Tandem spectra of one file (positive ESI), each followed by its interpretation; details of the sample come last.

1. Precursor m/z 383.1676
383.166 999 precursor
324.150 53
323.219 71
323.182 90
323.147 685 C15H24NaO6+
322.170 36
263.125 149 C13H20NaO4+
163.149 31
139.112 38 C9H15O+
135.117 34
133.101 31
122.105 55
121.101 895
109.101 60 C8H13+
107.085 41 C8H11+
105.070 33
99.080 30
95.085 79 C7H11+
93.070 454 C7H9+
86.096 35
85.065 35
83.010 52 C2H4NaO2+
81.070 80 C6H9+
79.054 382 C6H7+
70.065 50
69.070 34
67.055 41 C5H7+
55.055 48 C4H7+
What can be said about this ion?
Ion C17H28NaO8+, likely [M+Na]+ of C17H28O8; structure open. Likely class: Carboxylic acids and derivatives. RT = 4.9 min.
Possible structures for C17H28O8 [M+Na]+ (probability): 0.06 4,6,8-triacetyloxynonan-2-yl acetate, CC(=O)OC(C)CC(CC(CC(C)OC(C)=O)OC(C)=O)OC(C)=O | 0.04 [(2R,3R,4R,5S)-3,4,5-triacetyloxynonan-2-yl] acetate, CCCCC(OC(C)=O)C(OC(C)=O)C(OC(C)=O)C(C)OC(C)=O | 0.90 none of these

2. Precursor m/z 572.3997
447.348 35
355.264 27
202.107 32
189.112 42 C9H17O4+
175.133 36
164.092 28
146.081 186
132.073 23
131.070 999 C6H11O3+
123.117 30
117.091 91 C6H13O2+
115.075 40 C6H11O2+
103.075 170 C5H11O2+
89.060 23
81.070 25
59.050 782 C3H7O+
57.034 26
Best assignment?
Ion C27H58NO11+, likely [M+NH4]+ of C27H54O11; structure open. RT = 4.9 min.
Possible structures for C27H54O11 [M+NH4]+ (probability): 0.10 CC(O)COC(C)COC(C)COC(C)COC(C)COC(C)COC(C)COC(C)COC(C)C(=O)O (in silico) | 0.08 CC(O)COC(C)COC(C)COC(C)C(=O)OC(C)COC(C)COC(C)COC(C)COC(C)CO | 0.07 CC(O)COC(C)COC(C)COC(C)COC(C)COC(C)COC(C)COC(C)COCCC(=O)O | 0.75 none of these

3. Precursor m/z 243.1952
232.122 113
223.117 42
214.111 31
189.164 44 C14H21+
183.174 361 C12H23O+
165.164 350 C12H21+
133.101 34
123.117 130 C9H15+
119.086 28
110.105 20
109.101 731 C8H13+
97.101 101 C7H13+
96.089 24
95.086 999 C7H11+
83.086 318 C6H11+
81.070 264 C6H9+
69.070 83 C5H9+
67.055 186 C5H7+
57.070 26
55.055 71 C4H7+
Which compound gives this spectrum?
The ion is C14H27O3+. RT = 4.9 min

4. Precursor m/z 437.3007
437.300 999 precursor
419.290 35 C24H39N2O4+
279.232 22
203.127 19
166.122 25
142.070 25
141.066 830 C6H9N2O2+
139.112 78 C9H15O+
135.117 19
124.059 21
123.055 782 C6H7N2O+
121.101 93
109.101 31
107.085 26
97.101 24
97.065 27
95.085 64 C7H11+
95.060 22
93.070 52 C7H9+
81.070 87 C6H9+
81.045 53 C4H5N2+
79.054 24
69.070 48 C5H9+
67.055 37 C5H7+
Which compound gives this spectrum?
Ion C24H41N2O5+, likely [M+H]+ of C24H40N2O5; structure open. RT = 5.0 min

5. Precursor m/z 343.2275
325.216 366 C22H29O2+
273.137 352
255.125 446
253.195 999 C19H25+
213.128 462 C15H17O+
195.117 467 C15H15+
171.117 490 C13H15+
169.101 692 C13H13+
157.101 357 C12H13+
145.101 412 C11H13+
143.086 583 C11H11+
141.070 363 C11H9+
131.086 644 C10H11+
129.070 461 C10H9+
119.086 345 C9H11+
117.070 566 C9H9+
109.101 319 C8H13+
107.086 349 C8H11+
105.070 434 C8H9+
97.065 858 C6H9O+
95.086 530 C7H11+
93.070 505 C7H9+
91.054 509 C7H7+
81.070 704 C6H9+
79.054 352 C6H7+
69.070 791 C5H9+
67.055 509 C5H7+
55.018 359 C3H3O+
What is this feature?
The ion is C22H31O3+. RT = 4.8 min.
Possible structures for C22H32O4 [M+H-H2O]+ (probability): 0.08 Iloprost, CC#CCC(C)C(O)C=CC1C(O)CC2CC(=CCCCC(=O)O)CC21 | 0.92 none of these

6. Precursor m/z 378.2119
319.151 113
301.164 77 C15H25O6+
241.144 35
237.149 77 C14H21O3+
181.122 35
177.127 47 C12H17O+
163.149 31
162.136 34
161.133 26
139.112 28
135.117 32
122.105 63
121.101 999
107.086 34
105.070 27
95.085 38
94.073 21
93.070 436 C7H9+
85.065 22
81.070 44 C6H9+
79.054 341 C6H7+
69.070 24
67.055 26
55.055 37
Identity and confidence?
Ion C17H32NO8+, likely [M+NH4]+ of C17H28O8; structure open. Likely class: Carboxylic acids and derivatives. RT = 4.9 min.
Possible structures for C17H28O8 [M+NH4]+ (probability): 0.21 4,6,8-triacetyloxynonan-2-yl acetate, CC(=O)OC(C)CC(CC(CC(C)OC(C)=O)OC(C)=O)OC(C)=O | 0.14 [5-acetyloxy-3,3-bis(2-acetyloxyethyl)pentyl] acetate, CC(=O)OCCC(CCOC(C)=O)(CCOC(C)=O)CCOC(C)=O | 0.06 [(2R,3R,4R,5S)-3,4,5-triacetyloxynonan-2-yl] acetate, CCCCC(OC(C)=O)C(OC(C)=O)C(OC(C)=O)C(C)OC(C)=O | 0.59 none of these

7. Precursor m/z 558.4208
233.175 41 C12H25O4+
175.133 132 C9H19O3+
117.091 365 C6H13O2+
115.075 50 C6H11O2+
99.080 21
59.050 999 C3H7O+
57.034 83 C3H5O+
What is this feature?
PPG (9), CC(O)COC(C)COC(C)COC(C)COC(C)COC(C)COC(C)COC(C)COC(C)CO; C27H56O10, [M+NH4]+. No standard was run. RT = 4.9 min.
Possible structures for C27H56O10 [M+NH4]+ (probability): 0.97 PPG (9), CC(O)COC(C)COC(C)COC(C)COC(C)COC(C)COC(C)COC(C)COC(C)CO | 0.03 none of these

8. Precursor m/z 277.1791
277.180 118 precursor
259.206 105
171.138 686 C10H19O2+
163.112 100 C11H15O+
161.133 88 C12H17+
159.117 88 C12H15+
149.133 180 C11H17+
147.117 141 C11H15+
145.101 89 C11H13+
137.060 999 C8H9O2+
135.117 551 C10H15+
133.101 124 C10H13+
121.101 834
119.086 120 C9H11+
111.044 139 C6H7O2+
109.101 160 C8H13+
107.086 356 C8H11+
105.070 97 C8H9+
95.086 292 C7H11+
93.070 505 C7H9+
91.054 106 C7H7+
83.086 115 C6H11+
81.070 443 C6H9+
79.054 300 C6H7+
69.070 127 C5H9+
67.055 329 C5H7+
57.070 110 C4H9+
55.055 91 C4H7+
Best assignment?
The ion is C17H25O3+. RT = 5.0 min

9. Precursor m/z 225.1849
225.185 168 precursor
207.174 340 C14H23O+
197.190 109 C13H25O+
189.164 713 C14H21+
165.164 734 C12H21+
163.148 116 C12H19+
147.117 208 C11H15+
137.096 93 C9H13O+
133.101 367
123.117 264 C9H15+
121.101 140
119.086 282 C9H11+
109.101 741 C8H13+
107.086 220 C8H11+
105.070 138 C8H9+
97.101 217 C7H13+
95.086 999 C7H11+
93.070 190 C7H9+
91.054 148 C7H7+
83.086 328 C6H11+
81.070 835 C6H9+
79.054 98 C6H7+
71.086 165 C5H11+
71.049 90 C4H7O+
69.070 343 C5H9+
67.055 505 C5H7+
57.070 369 C4H9+
55.055 201 C4H7+
Annotation?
The ion is C14H25O2+. RT = 4.9 min

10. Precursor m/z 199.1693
181.159 307 C12H21O+
176.013 205
163.148 999 C12H19+
158.154 235
158.003 392
135.117 174 C10H15+
125.096 236 C8H13O+
125.003 814
121.101 472
111.080 219 C7H11O+
109.101 163 C8H13+
109.052 467
108.044 223
107.086 680 C8H11+
106.992 412
106.065 177
97.101 747 C7H13+
97.065 332 C6H9O+
95.086 431 C7H11+
93.070 346 C7H9+
83.086 976 C6H11+
81.070 620 C6H9+
79.054 143 C6H7+
71.086 224 C5H11+
69.070 593 C5H9+
67.055 181 C5H7+
57.070 414 C4H9+
55.055 526 C4H7+
Identity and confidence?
The ion is C12H23O2+. May be an in-source fragment. RT = 4.8 min

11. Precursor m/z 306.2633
306.263 999 precursor
258.242 119 C15H32NO2+
232.122 20
223.117 25
215.220 18
214.217 327 C13H28NO+
169.159 45
166.108 46 C6H16NO4+
133.101 18 C10H13+
132.102 27
121.065 21 C8H9O+
110.071 21
109.101 39 C8H13+
107.086 18 C8H11+
104.071 27
95.086 53 C7H11+
88.076 69
86.096 19
86.060 46
84.081 17
81.070 37 C6H9+
74.060 33
72.081 19
69.070 25 C5H9+
67.055 20 C5H7+
58.066 37
57.070 21 C4H9+
56.050 19
What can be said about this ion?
The ion is C16H36NO4+. This ion alone may not settle the call. RT = 4.8 min

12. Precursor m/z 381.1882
381.188 999 precursor
363.142 27
339.141 28
322.170 52
321.167 748 C16H26NaO5+
299.152 32
275.152 27
261.146 192 C14H22NaO3+
257.142 43
251.126 28
239.164 33 C14H23O3+
201.125 104 C12H18NaO+
179.143 60 C12H19O+
174.985 28
162.136 30
161.133 603 C12H17+
135.117 44 C10H15+
133.101 183 C10H13+
122.104 30
121.101 521
119.086 127 C9H11+
109.101 82 C8H13+
105.070 147 C8H9+
97.065 32 C6H9O+
95.086 56 C7H11+
93.070 102 C7H9+
81.070 68 C6H9+
79.054 65 C6H7+
Identity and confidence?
Ion C18H30NaO7+, likely [M+Na]+ of C18H30O7; structure open. RT = 4.9 min

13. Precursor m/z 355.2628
355.263 999 precursor
337.252 55 C24H33O+
247.169 55 C16H23O2+
245.153 90 C16H21O2+
227.179 75 C17H23+
227.144 58 C16H19O+
213.164 152 C16H21+
211.148 65 C16H19+
199.148 109 C15H19+
185.132 74 C14H17+
173.132 60 C13H17+
161.132 79 C12H17+
159.117 152 C12H15+
157.101 56 C12H13+
147.117 135 C11H15+
145.101 138 C11H13+
135.117 56 C10H15+
133.101 114 C10H13+
131.086 67 C10H11+
121.101 70
119.085 120 C9H11+
109.101 62 C8H13+
107.085 144 C8H11+
105.070 108 C8H9+
101.060 56 C5H9O2+
95.085 99 C7H11+
93.070 78 C7H9+
81.070 100 C6H9+
Which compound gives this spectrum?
The ion is C24H35O2+. Likely class: Steroids and steroid derivatives. RT = 4.9 min

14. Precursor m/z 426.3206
374.277 34
373.274 284 C24H37O3+
356.267 106
355.263 999 C24H35O2+
337.252 69 C24H33O+
319.242 54
261.185 22
247.169 23
245.153 63
241.195 24
227.179 32 C17H23+
227.144 37 C16H19O+
213.164 76 C16H21+
209.133 34 C16H17+
199.148 45 C15H19+
185.133 22 C14H17+
161.133 26 C12H17+
159.117 53 C12H15+
147.117 38 C11H15+
145.101 40 C11H13+
133.101 24 C10H13+
119.085 26 C9H11+
107.085 28 C8H11+
105.070 21 C8H9+
95.085 25 C7H11+
81.070 23 C6H9+
What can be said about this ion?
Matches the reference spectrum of cholic acid. Formula C24H40O5, ion [M+NH4]+, structure C1C(O)CCC2(C)C1CC(O)C1C2CC(O)C2(C)C(C(C)CCC(=O)O)CCC12. Isomers are not excluded. RT = 4.9 min

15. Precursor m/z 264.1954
264.195 111 precursor
233.130 23
224.124 28
138.091 346 C8H12NO+
127.112 23 C8H15O+
122.068 34
121.065 999 C8H9O+
93.070 22 C7H9+
57.070 68 C4H9+ from *CCCC
Best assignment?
C16H25NO2, [M+H]+, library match (level 2). SMILES Oc1ccc(CCNC(=O)CCCCCCC)cc1. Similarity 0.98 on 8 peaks. RT = 5.0 min

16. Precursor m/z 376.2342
299.185 53 C16H27O5+
239.164 161 C14H23O3+
179.143 123 C12H19O+
162.136 56
161.133 999 C12H17+
135.117 45 C10H15+
133.101 241 C10H13+
122.104 27
121.101 658
119.086 140 C9H11+
109.101 76 C8H13+
107.086 27
105.070 179 C8H9+
97.065 24
95.086 42 C7H11+
93.070 110 C7H9+
81.070 66 C6H9+
79.054 77 C6H7+
71.049 23
Identity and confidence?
Ion C18H34NO7+, likely [M+NH4]+ of C18H30O7; structure open. RT = 4.9 min

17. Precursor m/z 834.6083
426.322 108 C24H44NO5+
391.284 41 C24H39O4+
374.277 52
373.274 597 C24H37O3+
356.267 94
355.263 999 C24H35O2+
337.252 62 C24H33O+
319.242 38
245.154 41 C16H21O2+
227.144 20
213.164 37
159.117 27
What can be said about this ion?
The ion is C48H84NO10+. RT = 4.9 min

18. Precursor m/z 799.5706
374.277 41
373.274 377 C24H37O3+
356.267 102
355.263 999 C24H35O2+
337.252 66 C24H33O+
319.242 48 C24H31+
245.153 49 C16H21O2+
241.195 26
227.179 29
227.144 33
213.164 55 C16H21+
209.133 26
199.148 37
159.117 45 C12H15+
147.117 29
145.101 37
133.101 30
131.086 30
119.086 32
107.085 40
105.070 36
95.085 36
93.070 29
91.054 23
83.049 24
81.070 36
81.034 43 C5H5O+
79.054 35
What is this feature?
The ion is C48H79O9+. This ion alone may not settle the call. RT = 5.0 min

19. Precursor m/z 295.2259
295.227 287 precursor
277.216 999 C18H29O2+
259.205 172 C18H27O+
177.127 179 C12H17O+
161.133 155 C12H17+
151.112 293 C10H15O+
149.132 181 C11H17+
147.117 168 C11H15+
137.096 343 C9H13O+
135.117 284 C10H15+
133.101 208 C10H13+
125.096 249 C8H13O+
121.101 270
119.085 171 C9H11+
109.101 350 C8H13+
107.085 323 C8H11+
99.080 214 C6H11O+
97.101 206 C7H13+
95.086 349 C7H11+
93.070 404 C7H9+
85.065 320 C5H9O+
83.086 290 C6H11+
81.070 559 C6H9+
79.054 256 C6H7+
71.086 207 C5H11+
67.055 615 C5H7+
57.070 303 C4H9+
55.055 154 C4H7+
What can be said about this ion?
The ion is C18H31O3+. RT = 4.9 min

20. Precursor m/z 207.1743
207.174 895 precursor
203.059 122
189.164 999 C14H21+
185.049 119
184.969 555
174.985 107
163.148 171 C12H19+
161.133 137 C12H17+
161.012 183
149.133 114 C11H17+
147.117 224 C11H15+
143.997 192
135.117 112 C10H15+
133.101 439 C10H13+
123.117 141 C9H15+
121.101 189
119.086 307 C9H11+
109.101 276 C8H13+
107.086 277 C8H11+
105.070 153 C8H9+
95.086 370 C7H11+
93.070 252 C7H9+
91.054 168 C7H7+
84.960 510
81.070 284 C6H9+
69.070 105 C5H9+
67.055 173 C5H7+
56.965 110
Which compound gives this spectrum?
The ion is C14H23O+. RT = 4.9 min

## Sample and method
Species: Homo sapiens
Acquired on: Q Exactive
Study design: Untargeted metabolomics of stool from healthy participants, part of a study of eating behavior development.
This injection: extract: ethanol-water (9:1); material: stool; method: C18 RP-UHPLC, Q Exactive, positive mode; clinical group: healthy
Data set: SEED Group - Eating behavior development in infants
